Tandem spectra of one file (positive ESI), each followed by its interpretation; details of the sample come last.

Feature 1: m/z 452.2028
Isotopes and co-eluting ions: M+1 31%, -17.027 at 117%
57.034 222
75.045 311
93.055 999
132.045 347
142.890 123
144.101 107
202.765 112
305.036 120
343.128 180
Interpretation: Likely formula C21H26N2O8 ([M+NH4]+, ion C21H30N3O8+). Class: Benzene and substituted derivatives. Eluted at 23.3 min. CE 30.
Structure candidates for C21H26N2O8 [M+NH4]+, most likely first: 21% O=C(Nc1ccc(Cc2ccc(NC(=O)OCC(O)CO)cc2)cc1)OCC(O)CO (in silico); 6% O=C(Nc1ccc(Cc2ccc(NC(=O)OC(CO)CO)cc2)cc1)OC(CO)CO; 73% none of these
Fragment ions: m/z 132.045 C8H6NO+; m/z 93.055 C3H9O3+; m/z 75.045 C3H7O2+; m/z 57.034 C3H5O+

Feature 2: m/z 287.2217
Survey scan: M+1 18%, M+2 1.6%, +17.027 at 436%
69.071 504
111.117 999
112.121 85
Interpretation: 2,2,4-Trimethyl-1,3-pentadienol diisobutyrate, C16H30O4, [M+H]+, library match (level 2). SMILES CC(C)C(OC(=O)C(C)C)C(C)(C)COC(=O)C(C)C. Eluted at 23.5 min. CE 30.
Fragment ions: m/z 111.117 C8H15+; m/z 69.071 C5H9+

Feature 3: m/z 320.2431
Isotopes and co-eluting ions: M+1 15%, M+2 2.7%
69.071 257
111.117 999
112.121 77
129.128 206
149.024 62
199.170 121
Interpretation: Likely formula C16H30O5 ([M+NH4]+, ion C16H34NO5+). Eluted at 23.5 min. CE 30.
Fragment ions: m/z 199.170 C12H23O2+; m/z 129.128 C8H17O+; m/z 111.117 C8H15+; m/z 69.071 C5H9+

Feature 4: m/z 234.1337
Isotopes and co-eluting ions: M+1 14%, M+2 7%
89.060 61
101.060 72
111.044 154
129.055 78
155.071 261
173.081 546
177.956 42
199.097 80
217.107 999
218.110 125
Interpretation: The ion is C10H20NO5+. Eluted at 23.6 min. CE 30.
Fragment ions: m/z 217.107 C10H17O5+; m/z 199.097 C10H15O4+; m/z 173.081 C8H13O4+; m/z 155.071 C8H11O3+; m/z 129.055 C6H9O3+; m/z 111.044 C6H7O2+; m/z 101.060 C5H9O2+; m/z 89.060 C4H9O2+

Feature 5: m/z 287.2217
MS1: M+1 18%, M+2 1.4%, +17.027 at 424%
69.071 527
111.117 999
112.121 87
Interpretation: C16H30O4, seen as [M+H]+. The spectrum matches 2,2,4-Trimethyl-1,3-pentadienol diisobutyrate, C(=O)(OC(C(C)C)C(C)(C)COC(=O)C(C)C)C(C)C (MSI level 2). (Carboxylic acids and derivatives). Eluted at 23.8 min. CE 30.
Fragment ions: m/z 111.117 C8H15+; m/z 69.071 C5H9+

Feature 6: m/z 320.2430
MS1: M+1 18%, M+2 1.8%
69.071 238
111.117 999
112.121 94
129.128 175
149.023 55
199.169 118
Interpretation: Likely formula C16H30O5 ([M+NH4]+, ion C16H34NO5+). Eluted at 23.8 min. CE 30.
Fragment ions: m/z 199.169 C12H23O2+; m/z 129.128 C8H17O+; m/z 111.117 C8H15+; m/z 69.071 C5H9+

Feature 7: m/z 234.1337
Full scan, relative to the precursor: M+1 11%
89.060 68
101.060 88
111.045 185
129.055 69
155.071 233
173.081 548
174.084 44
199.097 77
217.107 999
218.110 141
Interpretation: The ion is C10H20NO5+. Eluted at 23.8 min. CE 30.
Fragment ions: m/z 217.107 C10H17O5+; m/z 199.097 C10H15O4+; m/z 173.081 C8H13O4+; m/z 155.071 C8H11O3+; m/z 129.055 C6H9O3+; m/z 111.045 C6H7O2+; m/z 101.060 C5H9O2+; m/z 89.060 C4H9O2+

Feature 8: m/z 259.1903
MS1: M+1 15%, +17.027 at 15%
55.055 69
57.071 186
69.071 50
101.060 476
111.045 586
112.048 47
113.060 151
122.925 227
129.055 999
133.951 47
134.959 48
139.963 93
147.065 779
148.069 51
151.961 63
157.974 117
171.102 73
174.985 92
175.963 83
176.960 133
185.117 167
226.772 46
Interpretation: Likely formula C14H26O4 ([M+H]+, ion C14H27O4+). Class: Fatty Acyls. Eluted at 24.0 min. CE 30.
Structure candidates for C14H26O4 [M+H]+, most likely first: 49% Diisobutyl adipate, CC(C)COC(=O)CCCCC(=O)OCC(C)C; 13% dibutyladipate, CCCCOC(=O)CCCCC(=O)OCCCC; 38% none of these
Fragment ions: m/z 185.117 C10H17O3+; m/z 171.102 C9H15O3+; m/z 147.065 C6H11O4+; m/z 129.055 C6H9O3+; m/z 113.060 C6H9O2+; m/z 111.045 C6H7O2+; m/z 101.060 C5H9O2+; m/z 69.071 C5H9+; m/z 57.071 C4H9+; m/z 55.055 C4H7+

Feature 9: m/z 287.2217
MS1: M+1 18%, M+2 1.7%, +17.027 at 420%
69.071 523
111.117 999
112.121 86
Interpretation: [M+H]+, C16H30O4, CC(C)C(=O)OCC(C)(C)C(OC(=O)C(C)C)C(C)C, 2,2,4-Trimethyl-1,3-pentadienol diisobutyrate [level 2]. Class: Organic acids and derivatives / Carboxylic acids and derivatives. Eluted at 24.1 min. CE 30.
Fragment ions: m/z 111.117 C8H15+; m/z 69.071 C5H9+

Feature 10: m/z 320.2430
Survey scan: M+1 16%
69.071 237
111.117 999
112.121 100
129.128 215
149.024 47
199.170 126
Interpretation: Likely formula C16H30O5 ([M+NH4]+, ion C16H34NO5+). Eluted at 24.1 min. CE 30.
Fragment ions: m/z 199.170 C12H23O2+; m/z 129.128 C8H17O+; m/z 111.117 C8H15+; m/z 69.071 C5H9+

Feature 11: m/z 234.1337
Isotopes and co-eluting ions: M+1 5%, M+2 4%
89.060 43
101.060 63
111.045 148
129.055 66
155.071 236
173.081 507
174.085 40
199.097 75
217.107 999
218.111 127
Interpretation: The ion is C10H20NO5+. Eluted at 24.2 min. CE 30.
Fragment ions: m/z 217.107 C10H17O5+; m/z 199.097 C10H15O4+; m/z 173.081 C8H13O4+; m/z 155.071 C8H11O3+; m/z 129.055 C6H9O3+; m/z 111.045 C6H7O2+; m/z 101.060 C5H9O2+; m/z 89.060 C4H9O2+

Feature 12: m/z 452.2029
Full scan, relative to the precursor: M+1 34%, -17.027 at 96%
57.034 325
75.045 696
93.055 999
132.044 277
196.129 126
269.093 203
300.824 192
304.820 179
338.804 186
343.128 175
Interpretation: Likely formula C21H26N2O8 ([M+NH4]+, ion C21H30N3O8+). Class: Benzene and substituted derivatives. Eluted at 24.3 min. CE 30.
Structure candidates for C21H26N2O8 [M+NH4]+, most likely first: 21% O=C(Nc1ccc(Cc2ccc(NC(=O)OCC(O)CO)cc2)cc1)OCC(O)CO (in silico); 6% O=C(Nc1ccc(Cc2ccc(NC(=O)OC(CO)CO)cc2)cc1)OC(CO)CO; 73% none of these
Fragment ions: m/z 132.044 C8H6NO+; m/z 93.055 C3H9O3+; m/z 75.045 C3H7O2+; m/z 57.034 C3H5O+

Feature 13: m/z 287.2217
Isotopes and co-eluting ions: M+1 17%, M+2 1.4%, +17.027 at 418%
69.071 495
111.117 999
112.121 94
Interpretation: Best structure, with high confidence: 2,2,4-Trimethyl-1,3-pentadienol diisobutyrate, CC(C)C(=O)OCC(C)(C)C(OC(=O)C(C)C)C(C)C (C16H30O4, [M+H]+). Class: Carboxylic acids and derivatives. Eluted at 24.3 min. CE 30.
Structure candidates for C16H30O4 [M+H]+, most likely first: 93% 2,2,4-Trimethyl-1,3-pentadienol diisobutyrate, CC(C)C(=O)OCC(C)(C)C(OC(=O)C(C)C)C(C)C; 7% none of these
Fragment ions: m/z 111.117 C8H15+; m/z 69.071 C5H9+

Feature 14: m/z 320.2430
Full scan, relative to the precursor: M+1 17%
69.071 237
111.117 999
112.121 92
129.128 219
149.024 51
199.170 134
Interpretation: Likely formula C16H30O5 ([M+NH4]+, ion C16H34NO5+). Eluted at 24.4 min. CE 30.
Fragment ions: m/z 199.170 C12H23O2+; m/z 129.128 C8H17O+; m/z 111.117 C8H15+; m/z 69.071 C5H9+

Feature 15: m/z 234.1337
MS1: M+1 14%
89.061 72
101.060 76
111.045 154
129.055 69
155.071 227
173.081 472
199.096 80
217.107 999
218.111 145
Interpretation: The ion is C10H20NO5+. Eluted at 24.5 min. CE 30.
Fragment ions: m/z 217.107 C10H17O5+; m/z 199.096 C10H15O4+; m/z 173.081 C8H13O4+; m/z 155.071 C8H11O3+; m/z 129.055 C6H9O3+; m/z 111.045 C6H7O2+; m/z 101.060 C5H9O2+; m/z 89.061 C4H9O2+

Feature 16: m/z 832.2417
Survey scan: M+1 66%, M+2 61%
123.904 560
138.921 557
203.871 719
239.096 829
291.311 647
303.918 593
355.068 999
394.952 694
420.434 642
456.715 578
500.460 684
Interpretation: No confident match or formula. Eluted at 24.5 min. CE 30.

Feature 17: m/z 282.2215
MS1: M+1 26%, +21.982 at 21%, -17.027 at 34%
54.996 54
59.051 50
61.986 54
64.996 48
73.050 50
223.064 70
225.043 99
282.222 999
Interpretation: No annotation. Eluted at 24.5 min. CE 30.

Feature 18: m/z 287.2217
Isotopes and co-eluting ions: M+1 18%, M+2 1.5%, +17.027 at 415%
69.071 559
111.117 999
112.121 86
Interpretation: Neutral formula C16H30O4 ([M+H]+); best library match 2,2,4-Trimethyl-1,3-pentadienol diisobutyrate, SMILES CC(C)C(=O)OCC(C)(C)C(OC(=O)C(C)C)C(C)C. Stereochemistry is not determined. Class: Organic acids and derivatives / Carboxylic acids and derivatives. Eluted at 24.6 min. CE 30.
Fragment ions: m/z 111.117 C8H15+; m/z 69.071 C5H9+

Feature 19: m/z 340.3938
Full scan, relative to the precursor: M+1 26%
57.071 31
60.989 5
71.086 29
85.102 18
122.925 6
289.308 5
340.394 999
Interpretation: The ion is C23H50N+. Class: Organonitrogen compounds. Eluted at 24.7 min. CE 30.
Fragment ions: m/z 340.394 C23H50N+ precursor; m/z 85.102 C6H13+; m/z 71.086 C5H11+; m/z 57.071 C4H9+

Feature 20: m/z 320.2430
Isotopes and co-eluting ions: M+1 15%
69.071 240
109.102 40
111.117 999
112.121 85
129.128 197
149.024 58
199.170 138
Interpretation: Likely formula C16H30O5 ([M+NH4]+, ion C16H34NO5+). Eluted at 24.7 min. CE 30.
Fragment ions: m/z 199.170 C12H23O2+; m/z 129.128 C8H17O+; m/z 111.117 C8H15+; m/z 109.102 C8H13+; m/z 69.071 C5H9+

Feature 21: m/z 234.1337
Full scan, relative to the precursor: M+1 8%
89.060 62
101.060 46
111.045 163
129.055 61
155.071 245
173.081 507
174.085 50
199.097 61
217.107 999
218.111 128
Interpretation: The ion is C10H20NO5+. Eluted at 24.7 min. CE 30.
Fragment ions: m/z 217.107 C10H17O5+; m/z 199.097 C10H15O4+; m/z 173.081 C8H13O4+; m/z 155.071 C8H11O3+; m/z 129.055 C6H9O3+; m/z 111.045 C6H7O2+; m/z 101.060 C5H9O2+; m/z 89.060 C4H9O2+

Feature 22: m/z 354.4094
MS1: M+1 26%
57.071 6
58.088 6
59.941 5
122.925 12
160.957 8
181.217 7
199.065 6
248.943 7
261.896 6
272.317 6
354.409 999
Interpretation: Unknown. Eluted at 24.8 min. CE 30.

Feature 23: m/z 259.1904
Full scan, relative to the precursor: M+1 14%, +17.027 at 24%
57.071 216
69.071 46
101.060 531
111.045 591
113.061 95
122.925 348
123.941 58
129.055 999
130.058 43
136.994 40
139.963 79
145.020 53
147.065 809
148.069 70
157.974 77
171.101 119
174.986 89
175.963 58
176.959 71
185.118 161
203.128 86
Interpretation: Likely formula C14H26O4 ([M+H]+, ion C14H27O4+). Class: Fatty Acyls. Eluted at 24.9 min. CE 30.
Structure candidates for C14H26O4 [M+H]+, most likely first: 49% Diisobutyl adipate, CC(C)COC(=O)CCCCC(=O)OCC(C)C; 13% dibutyladipate, CCCCOC(=O)CCCCC(=O)OCCCC; 38% none of these
Fragment ions: m/z 203.128 C10H19O4+; m/z 185.118 C10H17O3+; m/z 147.065 C6H11O4+; m/z 129.055 C6H9O3+; m/z 113.061 C6H9O2+; m/z 111.045 C6H7O2+; m/z 101.060 C5H9O2+; m/z 69.071 C5H9+; m/z 57.071 C4H9+

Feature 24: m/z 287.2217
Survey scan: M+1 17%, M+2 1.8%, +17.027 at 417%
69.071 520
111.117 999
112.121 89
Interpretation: Neutral formula C16H30O4 ([M+H]+); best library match 2,2,4-Trimethyl-1,3-pentadienol diisobutyrate, SMILES O=C(OC(C(C)C)C(C)(C)COC(=O)C(C)C)C(C)C. Eluted at 24.9 min. CE 30.
Fragment ions: m/z 111.117 C8H15+; m/z 69.071 C5H9+

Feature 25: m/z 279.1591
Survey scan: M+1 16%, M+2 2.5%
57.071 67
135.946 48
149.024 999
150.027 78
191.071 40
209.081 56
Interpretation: Likely formula C16H22O4 ([M+H]+, ion C16H23O4+). Class: Benzene and substituted derivatives. Eluted at 25.0 min. CE 30.
Structure candidates for C16H22O4 [M+H]+, most likely first: 5% 2-O-pentan-2-yl 1-O-propyl benzene-1,2-dicarboxylate, CCCOC(=O)c1ccccc1C(=O)OC(C)CCC; 4% Dibutyl phthalate, CCCCOC(=O)c1ccccc1C(=O)OCCCC; 3% Diisobutyl phthalate, CC(C)COC(=O)c1ccccc1C(=O)OCC(C)C; 88% none of these
Fragment ions: m/z 209.081 C11H13O4+; m/z 191.071 C11H11O3+; m/z 149.024 C8H5O3+; m/z 57.071 C4H9+

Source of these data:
Organism listed for the study: Reticulitermes speratus
Mass spectrometer: Q Exactive
Run details: organism: Reticulitermes speratus; tissue: Queen food; isolate: QF_MT548
Accession: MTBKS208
